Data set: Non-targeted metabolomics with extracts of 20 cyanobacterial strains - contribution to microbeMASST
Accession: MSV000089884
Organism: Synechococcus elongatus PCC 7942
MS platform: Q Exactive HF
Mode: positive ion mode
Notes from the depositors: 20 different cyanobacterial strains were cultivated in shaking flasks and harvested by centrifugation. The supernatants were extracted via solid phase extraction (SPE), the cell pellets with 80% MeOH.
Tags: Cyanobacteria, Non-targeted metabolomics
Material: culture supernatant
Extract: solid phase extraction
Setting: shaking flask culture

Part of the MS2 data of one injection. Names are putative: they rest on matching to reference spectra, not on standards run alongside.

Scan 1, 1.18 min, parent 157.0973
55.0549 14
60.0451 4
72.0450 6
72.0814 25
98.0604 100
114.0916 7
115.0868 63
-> Ion formula C7H13N2O2+; adduct and structure open. Confidence 1.00.
Fragment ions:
55.0549 C4H7+
72.0450 C3H6NO+ loss of C4H7NO
72.0814 C4H10N+ loss of C3H3NO2
98.0604 C5H8NO+ loss of C2H5NO
114.0916 C6H12NO+ loss of HNCO
115.0868 C5H11N2O+ loss of C2H2O

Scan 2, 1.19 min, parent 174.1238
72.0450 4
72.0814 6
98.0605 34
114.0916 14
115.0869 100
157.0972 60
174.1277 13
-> C7H16N3O2+; most likely C7H15N3O2 as [M+H]+. No structure assigned. Confidence 0.82.
Possible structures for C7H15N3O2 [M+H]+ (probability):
N-[4-(carbamoylamino)butyl]acetamide, CC(=O)NCCCCNC(N)=O (in silico), p=20%
other, p=80%
Fragment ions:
72.0450 C3H6NO+
72.0814 C4H10N+
98.0605 C5H8NO+ loss of C2H8N2O
114.0916 C6H12NO+ loss of CH4N2O
115.0869 C5H11N2O+ loss of C2H5NO
157.0972 C7H13N2O2+ loss of NH3

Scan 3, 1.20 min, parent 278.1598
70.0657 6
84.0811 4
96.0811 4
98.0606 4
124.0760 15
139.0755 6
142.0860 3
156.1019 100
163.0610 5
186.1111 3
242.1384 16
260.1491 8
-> C12H24NO6+; most likely C12H23NO6 as [M+H]+. No structure assigned. Confidence 0.95.
Possible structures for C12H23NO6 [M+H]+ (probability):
COC(C)C(=O)NC(C(C)O)C(C)(O)C(C=O)OC, p=13%
COC(C)C(=O)NC1C(C)OC(O)C(OC)C1(C)O (in silico), p=3%
other, p=84%
Fragment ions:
70.0657 C4H8N+
84.0811 C5H10N+
96.0811 C6H10N+
98.0606 C5H8NO+
124.0760 C7H10NO+
139.0755 C8H11O2+
156.1019 C8H14NO2+
163.0610 C6H11O5+
242.1384 C12H20NO4+ loss of 2 H2O
260.1491 C12H22NO5+ loss of H2O

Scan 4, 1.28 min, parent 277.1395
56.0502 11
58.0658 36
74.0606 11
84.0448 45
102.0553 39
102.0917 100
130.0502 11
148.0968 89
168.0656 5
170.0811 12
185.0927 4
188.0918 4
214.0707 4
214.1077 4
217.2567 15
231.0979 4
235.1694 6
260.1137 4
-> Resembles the [M+H]+ spectrum of gamma-Glutamylleucine (CC(C)CC(NC(=O)CCC(N)C(=O)O)C(=O)O, m/z 261.1445); the precursor differs by +O. Ion C11H21N2O6+, neutral C11H20N2O6. Treat the relationship as a lead only.
Fragment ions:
56.0502 C3H6N+
84.0448 C4H6NO+
102.0553 C4H8NO2+
102.0917 C5H12NO+
130.0502 C5H8NO3+
148.0968 C6H14NO3+
214.1077 C10H16NO4+ loss of CH5NO2
260.1137 C11H18NO6+ loss of NH3

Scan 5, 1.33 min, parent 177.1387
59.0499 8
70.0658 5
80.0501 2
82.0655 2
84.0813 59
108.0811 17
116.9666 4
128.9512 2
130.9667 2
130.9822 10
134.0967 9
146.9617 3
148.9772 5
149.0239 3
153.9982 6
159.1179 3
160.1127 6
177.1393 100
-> Ion formula C11H17N2+; adduct and structure open. Confidence 1.00.
Fragment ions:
70.0658 C4H8N+
84.0813 C5H10N+ loss of C6H7N
108.0811 C7H10N+ loss of C4H7N
134.0967 C9H12N+ loss of C2H5N
160.1127 C11H14N+ loss of NH3
177.1393 C11H17N2+ (precursor)

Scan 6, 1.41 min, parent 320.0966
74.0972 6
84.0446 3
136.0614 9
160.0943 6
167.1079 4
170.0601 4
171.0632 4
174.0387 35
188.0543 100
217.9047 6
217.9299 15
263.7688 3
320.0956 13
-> C11H15N5NaO5+; most likely C11H15N5O5 as [M+Na]+. No structure assigned. This ion alone may not settle the call. Confidence 0.92.
Fragment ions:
74.0972 C4H12N+
171.0632 C6H12NaO4+
174.0387 C5H5N5NaO+
188.0543 C6H7N5NaO+
320.0956 C11H15N5NaO5+ (precursor)

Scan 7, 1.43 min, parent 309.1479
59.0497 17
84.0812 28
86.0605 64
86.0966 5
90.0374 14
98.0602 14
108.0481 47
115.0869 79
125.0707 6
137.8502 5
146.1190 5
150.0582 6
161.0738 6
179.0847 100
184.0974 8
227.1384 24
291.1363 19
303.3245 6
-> C12H25N2O5S+; most likely C12H24N2O5S as [M+H]+. No structure assigned. Confidence 0.99.
Fragment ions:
59.0497 C3H7O+
84.0812 C5H10N+
86.0605 C4H8NO+
86.0966 C5H12N+
90.0374 C3H8NS+
98.0602 C5H8NO+
108.0481 C3H10NOS+
115.0869 C5H11N2O+
125.0707 C6H9N2O+
150.0582 C5H12NO2S+
161.0738 C6H13N2OS+
179.0847 C6H15N2O2S+
184.0974 C9H14NO3+

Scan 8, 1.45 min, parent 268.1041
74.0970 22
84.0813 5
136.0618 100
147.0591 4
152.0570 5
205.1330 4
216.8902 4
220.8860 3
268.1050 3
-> C10H14N5O4+; most likely C10H13N5O4 as [M+H]+. No structure assigned. Confidence 0.72.
Possible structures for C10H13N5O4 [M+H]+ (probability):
2-(hydroxymethyl)-5-(2-imino-1H-purin-9-yl)oxolane-3,4-diol, N=c1nc2c(c[nH]1)ncn2C1OC(CO)C(O)C1O, p=13%
Adenosine, Nc1ncnc2c1ncn2C1OC(CO)C(O)C1O, p=6%
2-(6-aminopurin-9-yl)oxane-3,4,5-triol, Nc1ncnc2c1ncn2C1OCC(O)C(O)C1O, p=4%
other, p=77%
Fragment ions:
84.0813 C5H10N+
136.0618 C5H6N5+
152.0570 C5H6N5O+
268.1050 C10H14N5O4+ (precursor)

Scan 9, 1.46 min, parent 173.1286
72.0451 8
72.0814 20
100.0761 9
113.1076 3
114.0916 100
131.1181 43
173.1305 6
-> [M+H]+, C8H16N2O2, CC(=O)NCCCCNC(C)=O, N-(4-acetamidobutyl)acetamide [level 2].
Fragment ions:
72.0451 C3H6NO+
72.0814 C4H10N+
113.1076 C6H13N2+ loss of C2H4O2
114.0916 C6H12NO+ loss of C2H5NO
131.1181 C6H15N2O+ loss of C2H2O
173.1305 C8H17N2O2+ (precursor)

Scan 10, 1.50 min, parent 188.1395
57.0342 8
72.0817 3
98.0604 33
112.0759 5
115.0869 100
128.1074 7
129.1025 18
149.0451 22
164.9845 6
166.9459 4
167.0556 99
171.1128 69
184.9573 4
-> Ion formula C8H18N3O2+; adduct and structure open. Confidence 0.92.
Fragment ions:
57.0342 C3H5O+
98.0604 C5H8NO+ loss of C3H10N2O
112.0759 C6H10NO+ loss of C2H8N2O
115.0869 C5H11N2O+ loss of C3H7NO
128.1074 C7H14NO+ loss of CH4N2O
129.1025 C6H13N2O+ loss of C2H5NO
171.1128 C8H15N2O2+ loss of NH3

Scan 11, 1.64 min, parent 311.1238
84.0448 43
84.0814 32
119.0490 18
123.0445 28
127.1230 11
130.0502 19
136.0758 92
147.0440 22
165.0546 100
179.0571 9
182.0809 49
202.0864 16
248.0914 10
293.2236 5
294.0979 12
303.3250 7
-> Putatively Glutamyltyrosine (C14H18N2O6, [M+H]+): NC(CCC(O)=NC(Cc1ccc(O)cc1)C(=O)O)C(=O)O.
Fragment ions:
84.0448 C4H6NO+
119.0490 C8H7O+
123.0445 C7H7O2+
130.0502 C5H8NO3+
136.0758 C8H10NO+ tyrosine immonium
147.0440 C9H7O2+
165.0546 C9H9O3+
182.0809 C9H12NO3+
202.0864 C12H12NO2+
248.0914 C13H14NO4+ loss of CH5NO2
294.0979 C14H16NO6+ loss of NH3

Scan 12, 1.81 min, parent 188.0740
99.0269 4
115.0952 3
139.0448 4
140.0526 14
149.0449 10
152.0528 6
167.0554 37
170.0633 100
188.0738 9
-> C8H14NO2S+; most likely C8H13NO2S as [M+H]+. No structure assigned. Class: Azoles. Confidence 0.97.
Fragment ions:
140.0526 C7H10NS+ loss of CH4O2
152.0528 C8H10NS+ loss of 2 H2O
170.0633 C8H12NOS+ loss of H2O
188.0738 C8H14NO2S+ (precursor)

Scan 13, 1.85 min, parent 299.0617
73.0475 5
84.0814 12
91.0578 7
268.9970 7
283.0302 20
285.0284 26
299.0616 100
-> Unassigned.

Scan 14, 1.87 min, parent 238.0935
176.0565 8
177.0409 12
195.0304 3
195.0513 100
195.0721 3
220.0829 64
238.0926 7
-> C9H12N5O3+; most likely C9H11N5O3 as [M+H]+. No structure assigned. Confidence 0.97.
Possible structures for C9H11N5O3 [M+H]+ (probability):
Biopterin, CC(O)C(O)c1cnc2[nH]c(=N)nc(O)c2n1, p=49%
Primapterin, CC(O)C(O)c1cnc2c(=O)[nH]c(N)nc2n1, p=6%
3-(2-amino-8-methyl-6-oxo-1H-purin-9-yl)propanoic acid, Cc1nc2c(=O)[nH]c(N)nc2n1CCC(=O)O, p=4%
other, p=41%
Fragment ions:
176.0565 C7H6N5O+ loss of C2H6O2
177.0409 C7H5N4O2+ loss of C2H7NO
195.0513 C7H7N4O3+ loss of C2H5N
220.0829 C9H10N5O2+ loss of H2O
238.0926 C9H12N5O3+ (precursor)

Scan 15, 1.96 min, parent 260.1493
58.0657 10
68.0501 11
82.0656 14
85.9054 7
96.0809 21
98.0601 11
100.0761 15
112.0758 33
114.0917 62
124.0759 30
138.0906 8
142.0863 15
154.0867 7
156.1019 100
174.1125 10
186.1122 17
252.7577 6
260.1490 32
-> Ion formula C12H22NO5+; adduct and structure open. Confidence 0.96.
Fragment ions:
58.0657 C3H8N+
68.0501 C4H6N+
82.0656 C5H8N+
96.0809 C6H10N+
98.0601 C5H8NO+
100.0761 C5H10NO+
112.0758 C6H10NO+
114.0917 C6H12NO+
124.0759 C7H10NO+
142.0863 C7H12NO2+
154.0867 C8H12NO2+
156.1019 C8H14NO2+
174.1125 C8H16NO3+ loss of C4H6O2
186.1122 C9H16NO3+ loss of C3H6O2
260.1490 C12H22NO5+ (precursor)

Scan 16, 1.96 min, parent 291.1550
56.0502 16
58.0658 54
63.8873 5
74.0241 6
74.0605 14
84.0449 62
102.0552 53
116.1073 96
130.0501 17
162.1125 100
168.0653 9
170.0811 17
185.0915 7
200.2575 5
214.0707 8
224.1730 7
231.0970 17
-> C12H23N2O6+; most likely C12H22N2O6 as [M+H]+. No structure assigned. Class: Carboxylic acids and derivatives. Confidence 0.99.
Possible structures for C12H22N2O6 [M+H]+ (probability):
CCCOCCC(NC(=O)CCC(N)C(=O)O)C(=O)O (in silico), p=16%
other, p=84%
Fragment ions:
56.0502 C3H6N+
58.0658 C3H8N+
74.0241 C2H4NO2+
74.0605 C3H8NO+
84.0449 C4H6NO+
102.0552 C4H8NO2+
116.1073 C6H14NO+
130.0501 C5H8NO3+
162.1125 C7H16NO3+
170.0811 C8H12NO3+
214.0707 C9H12NO5+ loss of C3H11NO

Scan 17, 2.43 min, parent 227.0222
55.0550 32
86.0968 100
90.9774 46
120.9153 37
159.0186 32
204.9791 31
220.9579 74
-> No confident match or formula.

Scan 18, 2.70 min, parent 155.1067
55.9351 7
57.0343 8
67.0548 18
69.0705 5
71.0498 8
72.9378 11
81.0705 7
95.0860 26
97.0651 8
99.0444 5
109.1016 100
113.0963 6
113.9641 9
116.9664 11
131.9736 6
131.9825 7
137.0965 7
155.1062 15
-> C9H15O2+; most likely C9H14O2 as [M+H]+. No structure assigned. Confidence 0.86.
Fragment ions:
57.0343 C3H5O+ loss of C6H10O
67.0548 C5H7+ loss of C4H8O2
69.0705 C5H9+ loss of C4H6O2
71.0498 C4H7O+ loss of C5H8O
81.0705 C6H9+ loss of C3H6O2
95.0860 C7H11+ loss of C2H4O2
97.0651 C6H9O+ loss of C3H6O
99.0444 C5H7O2+ loss of C4H8
109.1016 C8H13+ loss of CH2O2
113.0963 C7H13O+ loss of C2H2O
137.0965 C9H13O+ loss of H2O
155.1062 C9H15O2+ (precursor)

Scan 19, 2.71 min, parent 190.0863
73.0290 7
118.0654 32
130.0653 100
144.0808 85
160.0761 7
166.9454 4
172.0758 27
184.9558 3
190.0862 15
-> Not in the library, but it fragments like Indolelactic acid (O=C(O)C(O)Cc1c[nH]c2ccccc12) offset by -15.9949 = -O. So [M+H]+ of C11H11NO2. The formula is firmer than the structure.
Fragment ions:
118.0654 C8H8N+ loss of C3H4O2
130.0653 C9H8N+ loss of C2H4O2
144.0808 C10H10N+ loss of CH2O2
160.0761 C10H10NO+ loss of CH2O
172.0758 C11H10NO+ loss of H2O
190.0862 C11H12NO2+ (precursor)

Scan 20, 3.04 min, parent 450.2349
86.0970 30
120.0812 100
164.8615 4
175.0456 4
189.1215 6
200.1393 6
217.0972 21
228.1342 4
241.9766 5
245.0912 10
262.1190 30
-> C21H32N5O6+; most likely C21H31N5O6 as [M+H]+. No structure assigned. Confidence 0.99.
Possible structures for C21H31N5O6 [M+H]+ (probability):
CCC(C)C(NC(=O)C(CC(N)=O)NC(=O)C(N)Cc1ccccc1)C(=O)NCC(=O)O (in silico), p=12%
other, p=88%
Fragment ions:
86.0970 C5H12N+
120.0812 C8H10N+
200.1393 C9H18N3O2+
217.0972 C12H13N2O2+
228.1342 C10H18N3O3+
262.1190 C13H16N3O3+

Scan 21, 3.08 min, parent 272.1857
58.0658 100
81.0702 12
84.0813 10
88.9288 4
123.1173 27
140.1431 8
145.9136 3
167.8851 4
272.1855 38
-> C14H26NO4+; most likely C14H25NO4 as [M+H]+. No structure assigned. Confidence 0.97.
Possible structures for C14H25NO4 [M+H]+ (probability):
COC(=O)CCC(=O)OC1CC(C)(C)NC(C)(C)C1, p=25%
CC1(C)CC(OC(=O)CCCC(=O)O)CC(C)(C)N1, p=23%
CC(CC(=O)OC1CC(C)(C)NC(C)(C)C1)C(=O)O, p=4%
other, p=48%
Fragment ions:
58.0658 C3H8N+
81.0702 C6H9+
84.0813 C5H10N+
123.1173 C9H15+
140.1431 C9H18N+
272.1855 C14H26NO4+ (precursor)

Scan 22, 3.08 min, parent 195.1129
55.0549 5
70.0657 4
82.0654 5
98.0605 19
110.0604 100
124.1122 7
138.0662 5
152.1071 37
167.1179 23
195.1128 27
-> Ion formula C10H15N2O2+; adduct and structure open. Confidence 0.99.
Fragment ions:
55.0549 C4H7+
82.0654 C5H8N+
98.0605 C5H8NO+ loss of C5H7NO
110.0604 C6H8NO+ loss of C4H7NO
124.1122 C8H14N+ loss of C2HNO2
152.1071 C9H14NO+ loss of HNCO
167.1179 C9H15N2O+ loss of CO
195.1128 C10H15N2O2+ (precursor)

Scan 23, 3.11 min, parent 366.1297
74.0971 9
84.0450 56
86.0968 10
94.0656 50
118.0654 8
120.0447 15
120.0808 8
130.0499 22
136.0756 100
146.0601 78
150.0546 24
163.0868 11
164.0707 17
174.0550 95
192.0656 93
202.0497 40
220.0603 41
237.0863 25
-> C16H20N3O7+; most likely C16H19N3O7 as [M+H]+. No structure assigned. Class: Carboxylic acids and derivatives. Confidence 1.00.
Possible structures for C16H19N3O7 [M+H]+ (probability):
NC(CCC(=O)NC(CC(=O)c1ccccc1NC=O)C(=O)O)C(=O)O (in silico), p=15%
other, p=85%
Fragment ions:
74.0971 C4H12N+
84.0450 C4H6NO+
86.0968 C5H12N+
94.0656 C6H8N+
118.0654 C8H8N+
120.0447 C7H6NO+
120.0808 C8H10N+
130.0499 C5H8NO3+
136.0756 C8H10NO+
146.0601 C9H8NO+
150.0546 C8H8NO2+
163.0868 C9H11N2O+
164.0707 C9H10NO2+
174.0550 C10H8NO2+
192.0656 C10H10NO3+
202.0497 C11H8NO3+
220.0603 C11H10NO4+

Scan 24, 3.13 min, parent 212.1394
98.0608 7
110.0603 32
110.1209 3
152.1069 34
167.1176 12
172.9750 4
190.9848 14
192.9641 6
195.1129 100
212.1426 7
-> Ion formula C10H18N3O2+; adduct and structure open. Confidence 0.98.
Possible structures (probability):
C#CCCC(=O)NCCCCNC(N)=O as [M+H]+ (in silico), p=15%
1,8-diisocyanatooct-3-ene, O=C=NCCC=CCCCCN=C=O as [M+NH4]+, p=4%
other, p=81%
Fragment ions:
98.0608 C5H8NO+
110.0603 C6H8NO+
152.1069 C9H14NO+ loss of CH4N2O
167.1176 C9H15N2O+ loss of CH3NO
195.1129 C10H15N2O2+ loss of NH3

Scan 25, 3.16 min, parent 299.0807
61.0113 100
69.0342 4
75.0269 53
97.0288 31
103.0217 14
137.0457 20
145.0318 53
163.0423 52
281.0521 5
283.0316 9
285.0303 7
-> Putatively 5'-Methylthioinosine (C11H14N4O4S, [M+H]+): CSCC1OC(n2cnc3c(=O)nc[nH]c32)C(O)C1O.
Fragment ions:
61.0113 C2H5S+
69.0342 C4H5O+
75.0269 C3H7S+
97.0288 C5H5O2+
103.0217 C4H7OS+
137.0457 C5H5N4O+
145.0318 C6H9O2S+
163.0423 C6H11O3S+

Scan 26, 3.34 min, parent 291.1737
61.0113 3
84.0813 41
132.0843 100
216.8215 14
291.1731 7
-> C13H27N2O3S+; most likely C13H26N2O3S as [M+H]+. No structure assigned. Confidence 0.99.
Fragment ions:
84.0813 C5H10N+
132.0843 C6H14NS+
291.1731 C13H27N2O3S+ (precursor)

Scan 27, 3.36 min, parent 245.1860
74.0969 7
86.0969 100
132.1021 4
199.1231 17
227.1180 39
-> C12H25N2O3+; most likely C12H24N2O3 as [M+H]+. No structure assigned. Class: Carboxylic acids and derivatives. Confidence 0.95.
Fragment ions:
74.0969 C4H12N+
86.0969 C5H12N+

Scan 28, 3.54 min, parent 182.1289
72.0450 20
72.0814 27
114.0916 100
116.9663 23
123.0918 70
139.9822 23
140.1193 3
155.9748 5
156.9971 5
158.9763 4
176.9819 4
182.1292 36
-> C9H16N3O+; most likely C9H15N3O as [M+H]+. No structure assigned. Confidence 0.96.
Possible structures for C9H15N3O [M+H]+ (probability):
CC(=O)NCCCCn1cccn1 (in silico), p=15%
N-(4-imidazol-1-ylbutyl)acetamide, CC(=O)NCCCCn1ccnc1, p=11%
other, p=74%
Fragment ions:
72.0450 C3H6NO+
72.0814 C4H10N+
114.0916 C6H12NO+ loss of C3H4N2
123.0918 C7H11N2+ loss of C2H5NO
182.1292 C9H16N3O+ (precursor)

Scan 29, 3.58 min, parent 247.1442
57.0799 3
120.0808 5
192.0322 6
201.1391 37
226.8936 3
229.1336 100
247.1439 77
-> Ion formula C14H19N2O2+; adduct and structure open. Confidence 0.99.
Fragment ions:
120.0808 C8H10N+
201.1391 C13H17N2+ loss of CH2O2
229.1336 C14H17N2O+ loss of H2O
247.1439 C14H19N2O2+ (precursor)
